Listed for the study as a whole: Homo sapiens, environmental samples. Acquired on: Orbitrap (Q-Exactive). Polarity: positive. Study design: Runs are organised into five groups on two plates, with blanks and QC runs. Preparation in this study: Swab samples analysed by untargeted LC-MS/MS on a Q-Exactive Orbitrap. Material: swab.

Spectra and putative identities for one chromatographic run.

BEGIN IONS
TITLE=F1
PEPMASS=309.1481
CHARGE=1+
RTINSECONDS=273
107.0494 395 C7H7O+
133.0648 451 C9H9O+
137.0596 584 C8H9O2+
161.0596 345 C10H9O2+
162.0674 543 C10H10O2+•
185.0960 193 C13H13O+
235.0750 433 C16H11O2+ loss of C4H10O
267.1012 205 C17H15O3+ loss of C3H6
277.1218 201 C19H17O2+ loss of CH4O
309.1478 999 C20H21O3+ precursor
END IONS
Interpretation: Ion formula C20H21O3+; adduct and structure open.

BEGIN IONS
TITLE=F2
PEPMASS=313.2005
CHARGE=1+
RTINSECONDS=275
81.0704 265 C6H9+
95.0860 255 C7H11+
101.0601 963 C5H9O2+
107.0858 257 C8H11+
111.0443 999 C6H7O2+
129.0547 624 C6H9O3+
147.0652 272 C6H11O4+
149.0597 718 C9H9O2+
149.1324 515 C11H17+
167.1429 323 C11H19O+
END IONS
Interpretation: Ion formula C17H29O5+; adduct and structure open.

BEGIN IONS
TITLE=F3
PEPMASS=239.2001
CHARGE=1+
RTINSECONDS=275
81.0704 750 C6H9+
83.0860 269 C6H11+
95.0859 986 C7H11+
97.1016 264 C7H13+
105.0338 323
109.1015 511 C8H13+
123.1170 250 C9H15+
163.0752 338
203.1793 306 C15H23+ loss of 2 H2O
211.2054 999 C14H27O+ loss of CO
END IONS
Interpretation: Ion formula C15H27O2+; adduct and structure open.

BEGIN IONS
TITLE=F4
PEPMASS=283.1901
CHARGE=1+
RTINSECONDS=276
81.0705 769 C6H9+
93.0703 446 C7H9+
95.0860 999 C7H11+
97.0651 436 C6H9O+
107.0858 497 C8H11+
109.1014 523 C8H13+
113.0599 844 C6H9O2+
135.1168 955 C10H15+
153.1273 919 C10H17O+
267.1959 406
END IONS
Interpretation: Ion formula C16H27O4+; adduct and structure open.

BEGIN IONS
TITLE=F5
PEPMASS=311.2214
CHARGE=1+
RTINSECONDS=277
95.0859 192 C7H11+
101.0600 280 C5H9O2+
111.0443 346 C6H7O2+
127.1117 281 C8H15O+
129.0547 178 C6H9O3+
149.1323 204 C11H17+
155.1065 248 C9H15O2+
209.1170 999 C12H17O3+
210.1205 181
237.1117 805
END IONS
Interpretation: Ion formula C18H31O4+; adduct and structure open.

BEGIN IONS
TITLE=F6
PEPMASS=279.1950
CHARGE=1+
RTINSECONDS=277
81.0704 942 C6H9+
93.0703 623 C7H9+
95.0859 999 C7H11+
107.0858 655 C8H11+
109.0651 648 C7H9O+
109.1014 626 C8H13+
121.1013 556
125.0597 686 C7H9O2+
127.1118 598
135.1185 566
END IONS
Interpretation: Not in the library, but it fragments like b-Caryophyllene oxide (C=C1CCC2OC2(C)CCC2C1CC2(C)C) offset by +58.0055 = +C2H2O2. That gives C17H26O3 ([M+H]+). The link is tentative.

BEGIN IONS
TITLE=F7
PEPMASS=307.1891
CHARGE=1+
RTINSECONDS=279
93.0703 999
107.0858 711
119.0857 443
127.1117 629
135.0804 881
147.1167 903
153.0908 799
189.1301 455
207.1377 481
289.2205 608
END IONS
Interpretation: Not annotated.

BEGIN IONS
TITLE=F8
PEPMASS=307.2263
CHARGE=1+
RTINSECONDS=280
93.0703 931 C7H9+
107.0859 674 C8H11+
119.0857 446 C9H11+
127.1118 704 C8H15O+
135.0805 915
147.1167 999 C11H15+
153.0909 948 C9H13O2+
189.1301 428
207.1379 579 C13H19O2+
289.2209 737
END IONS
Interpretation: Ion C19H31O3+, likely [M+H]+ of C19H30O3; structure open.

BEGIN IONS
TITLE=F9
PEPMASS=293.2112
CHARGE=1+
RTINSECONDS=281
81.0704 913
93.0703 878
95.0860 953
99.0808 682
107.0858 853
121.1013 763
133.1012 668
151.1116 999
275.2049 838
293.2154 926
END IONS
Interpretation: Not annotated.

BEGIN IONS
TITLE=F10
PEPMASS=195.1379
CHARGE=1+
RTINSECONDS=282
81.0705 312 C6H9+
95.0860 574 C7H11+
107.0859 290 C8H11+ loss of C4H8O2
109.1015 999 C8H13+ loss of C4H6O2
111.0807 453 C7H11O+ loss of C5H8O
125.0962 270
139.0753 376 C8H11O2+ loss of C4H8
149.1324 524 C11H17+ loss of CH2O2
167.1429 422 C11H19O+ loss of CO
195.1408 351
END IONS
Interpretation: Ion formula C12H19O2+; adduct and structure open.

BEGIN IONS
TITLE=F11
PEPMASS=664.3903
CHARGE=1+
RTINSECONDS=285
97.1016 342 C7H13+
125.0962 559
133.1011 360 C10H13+
151.1116 295 C10H15O+
189.1119 475 C9H17O4+
227.1274 999 C12H19O4+
245.1377 252
415.2324 263 C21H35O8+
441.2477 321 C23H37O8+
459.2587 269 C23H39O9+
END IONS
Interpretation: Ion C32H58NO13+, likely [M+NH4]+ of C32H54O13; structure open.

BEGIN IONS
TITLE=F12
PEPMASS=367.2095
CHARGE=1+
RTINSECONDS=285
81.0705 96 C6H9+
93.0704 87 C7H9+
95.0859 134 C7H11+
99.0445 73 C5H7O2+
107.0859 89 C8H11+
109.1015 77 C8H13+
121.1012 69
123.0821 69
125.0961 80
367.2083 999 C18H32NaO6+ precursor
END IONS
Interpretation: Ion C18H32NaO6+, likely [M+Na]+ of C18H32O6; structure open. This ion alone may not settle the call.

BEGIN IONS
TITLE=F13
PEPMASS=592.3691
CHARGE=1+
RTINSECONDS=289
97.1015 560 C7H13+
125.0961 924
171.1014 273 C9H15O3+
189.1119 999 C9H17O4+
227.1275 973 C12H19O4+
245.1379 268 C12H21O5+
369.2266 488 C20H33O6+
387.2372 646 C20H35O7+
415.2320 341 C21H35O8+
539.3207 270 C29H47O9+ loss of 2 H2O + NH3
END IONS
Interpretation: Ion C29H54NO11+, likely [M+NH4]+ of C29H50O11; structure open.

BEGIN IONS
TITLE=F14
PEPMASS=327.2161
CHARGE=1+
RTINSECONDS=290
81.0704 190 C6H9+
83.0497 245 C5H7O+
83.0861 203 C6H11+
98.9845 296
101.0601 923 C5H9O2+
111.0443 999 C6H7O2+
129.0547 586 C6H9O3+
147.0650 267 C6H11O4+
163.1480 384 C12H19+
181.1586 253 C12H21O+
END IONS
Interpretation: Best ion formula, uncertain: C18H31O5+.

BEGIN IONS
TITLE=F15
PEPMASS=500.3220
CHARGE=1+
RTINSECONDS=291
93.0704 381 C7H9+
95.0860 490 C7H11+
107.0858 377 C8H11+
125.0962 603
151.1118 435 C10H15O+
167.1066 561 C10H15O2+
183.1018 612 C10H15O3+
195.1015 999 C11H15O3+
277.1797 480 C17H25O3+
295.1904 691 C17H27O4+
END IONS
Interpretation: Ion formula C26H46NO8+; adduct and structure open.

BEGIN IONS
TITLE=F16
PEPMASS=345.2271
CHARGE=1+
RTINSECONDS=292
81.0704 116 C6H9+
83.0497 166 C5H7O+
101.0600 818 C5H9O2+
107.0858 111 C8H11+
111.0443 999 C6H7O2+
129.0546 768 C6H9O3+
147.0650 500 C6H11O4+
163.1479 451 C12H19+
181.1585 419 C12H21O+
199.1691 376 C12H23O2+
END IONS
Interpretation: Ion C18H33O6+, likely [M+H]+ of C18H32O6; structure open.
Possible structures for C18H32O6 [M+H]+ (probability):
  12% O=C(O)CCCCCCCCCCCOC(=O)CCCCC(=O)O (in silico)
  88% something else

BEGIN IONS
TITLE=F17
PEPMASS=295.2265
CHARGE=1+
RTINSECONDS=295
81.0704 839 C6H9+
93.0703 575 C7H9+
95.0859 738 C7H11+
97.1016 416 C7H13+
107.0858 534 C8H11+
109.1015 604 C8H13+
121.1013 422
277.2159 999 C18H29O2+ loss of H2O
279.2361 498
295.2262 540 C18H31O3+ precursor
END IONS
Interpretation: Ion formula C18H31O3+; adduct and structure open.

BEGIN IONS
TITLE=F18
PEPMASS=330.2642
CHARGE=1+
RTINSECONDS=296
81.0704 999 C6H9+
93.0702 640 C7H9+
95.0859 799 C7H11+
107.0858 488 C8H11+
109.1014 719 C8H13+
139.1116 480 C9H15O+
173.1174 516 C9H17O3+
268.2630 551 C17H34NO+ loss of CH2O3
277.2159 684 C18H29O2+ loss of 2 H2O + NH3
295.2264 486 C18H31O3+ loss of H2O + NH3
END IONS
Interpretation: Ion formula C18H36NO4+; adduct and structure open.

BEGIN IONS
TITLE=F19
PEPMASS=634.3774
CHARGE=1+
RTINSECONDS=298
97.1016 401 C7H13+
107.0858 235 C8H11+
125.0962 611
139.1117 237 C9H15O+
189.1120 612 C9H17O4+
203.1307 237 C13H17NO+•
227.1275 999 C12H19O4+
241.1432 400 C13H21O4+
411.2376 474 C22H35O7+
429.2482 457 C22H37O8+
END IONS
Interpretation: Ion formula C31H56NO12+; adduct and structure open.

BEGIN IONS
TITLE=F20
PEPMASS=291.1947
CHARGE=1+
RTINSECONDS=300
81.0713 252
95.0859 318 C7H11+
99.0809 276 C6H11O+
107.0859 306 C8H11+
109.1015 291 C8H13+
151.1116 309 C10H15O+
187.1116 280 C13H15O+
273.1891 266
275.2051 271
291.1956 999 C18H27O3+ precursor
END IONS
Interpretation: Ion C18H27O3+, likely [M+H]+ of C18H26O3; structure open.

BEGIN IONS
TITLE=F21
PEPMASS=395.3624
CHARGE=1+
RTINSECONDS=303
81.0705 32 C6H9+
95.0860 24
107.0857 22
180.1746 57 C12H22N+
197.2011 667 C12H25N2+
198.1850 52 C12H24NO+
198.2044 99
377.3522 387 C24H45N2O+ loss of H2O
378.3555 134
395.3629 999 C24H47N2O2+ precursor
END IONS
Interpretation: Best ion formula, uncertain: C24H47N2O2+.

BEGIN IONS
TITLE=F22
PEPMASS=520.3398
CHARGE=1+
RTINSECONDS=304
86.0969 115 C5H12N+
95.0859 21
104.1073 165 C5H14NO+
106.0501 46 C3H8NO3+
107.0857 22
124.9999 51 C2H6O4P+
149.0596 66 C9H9O2+
184.0732 999 C5H15NO4P+
185.0767 67
520.3447 93 C26H51NO7P+ precursor
END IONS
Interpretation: Lipid: LPC 18:2 (C26H50NO7P, [M+H]+). Double-bond position and branching are not determined.

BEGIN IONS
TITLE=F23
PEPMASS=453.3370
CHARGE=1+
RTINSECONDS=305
81.0705 209 C6H9+
93.0703 200 C7H9+
95.0859 243 C7H11+
107.0858 243 C8H11+
109.1015 255 C8H13+
119.0856 159 C9H11+
121.1012 182
199.1689 433 C12H23O2+
435.3259 293 C30H43O2+ loss of H2O
453.3361 999 C30H45O3+ precursor
END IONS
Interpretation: Ion formula C30H45O3+; adduct and structure open.

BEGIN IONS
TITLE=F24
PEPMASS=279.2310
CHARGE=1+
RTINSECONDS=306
81.0704 736 C6H9+
83.0861 377 C6H11+
93.0703 457 C7H9+
95.0859 999 C7H11+
107.0858 414 C8H11+
109.1014 562 C8H13+
121.1013 396
133.1012 351 C10H13+
135.1168 363 C10H15+
147.1168 352 C11H15+
END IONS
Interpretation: Ion formula C18H31O2+; adduct and structure open. Class: Fatty Acyls.

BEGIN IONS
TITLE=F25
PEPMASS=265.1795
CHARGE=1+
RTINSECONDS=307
81.0704 131 C6H9+
95.0860 190 C7H11+
99.0808 164 C6H11O+
119.0857 158 C9H11+
135.0804 135
147.0804 436 C10H11O+
165.0909 386 C10H13O2+
195.1014 270 C11H15O3+ loss of C5H10
247.1691 164 C16H23O2+ loss of H2O
265.1796 999 C16H25O3+ precursor
END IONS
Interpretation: Ion formula C16H25O3+; adduct and structure open.

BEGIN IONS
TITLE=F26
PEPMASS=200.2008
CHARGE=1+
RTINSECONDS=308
81.0705 9 C6H9+
83.0862 13 C6H11+
88.0762 131 C4H10NO+
95.0859 13 C7H11+
97.1015 12 C7H13+
102.0917 84 C5H12NO+ loss of C7H14
109.1014 14 C8H13+ loss of C4H13NO
116.1072 31 C6H14NO+ loss of C6H12
127.1120 12 C8H15O+ loss of C4H11N
200.2008 999 C12H26NO+ precursor
END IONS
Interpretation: Ion formula C12H26NO+; adduct and structure open.

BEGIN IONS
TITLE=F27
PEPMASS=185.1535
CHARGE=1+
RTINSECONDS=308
81.0704 370 C6H9+
83.0497 364 C5H7O+
93.0703 433 C7H9+ loss of C4H12O2
95.0860 279 C7H11+ loss of C4H10O2
97.0652 289 C6H9O+ loss of C5H12O
97.1016 448 C7H13+ loss of C4H8O2
121.1013 420
139.1117 823 C9H15O+ loss of C2H6O
157.1223 999 C9H17O2+ loss of C2H4
185.1535 860 C11H21O2+ precursor
END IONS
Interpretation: Ion formula C11H21O2+; adduct and structure open.

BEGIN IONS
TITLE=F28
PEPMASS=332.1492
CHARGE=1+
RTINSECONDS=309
105.0338 108 C7H5O+ benzoyl
149.0596 999 C9H9O2+
150.0629 121
END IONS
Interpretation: Best structure, with high confidence: Diethylene glycol dibenzoate, O=C(OCCOCCOC(=O)c1ccccc1)c1ccccc1 (C18H18O5, [M+NH4]+). Class: Benzene and substituted derivatives.
Possible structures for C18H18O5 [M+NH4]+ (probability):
  97% Diethylene glycol dibenzoate, O=C(OCCOCCOC(=O)c1ccccc1)c1ccccc1
  3% something else

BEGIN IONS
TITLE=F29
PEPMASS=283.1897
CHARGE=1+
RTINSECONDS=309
81.0704 159 C6H9+
95.0859 247 C7H11+
107.0870 109
109.1014 276 C8H13+
135.0805 133
139.0753 155 C8H11O2+
149.1344 135
151.1481 130 C11H19+
195.1378 999 C12H19O2+ loss of C4H8O2
196.1410 176
END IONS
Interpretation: Ion C16H27O4+, likely [M+H]+ of C16H26O4; structure open.

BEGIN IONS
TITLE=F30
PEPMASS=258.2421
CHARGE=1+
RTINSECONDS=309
76.0763 999 C3H10NO+
81.0704 115 C6H9+
83.0861 68 C6H11+
85.1017 70 C6H13+
95.0859 169 C7H11+
99.0808 62
109.1016 101 C8H13+
129.0546 64
147.0650 69
240.2319 230 C15H30NO+ loss of H2O
END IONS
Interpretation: Formula C15H31NO2, ion [M+H]+. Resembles Lauric isopropanolamide (CCCCCCCCCCCC(=O)NCC(C)O) but not peak for peak; possibly an isomer. Chain, branch and double-bond positions are not determined.
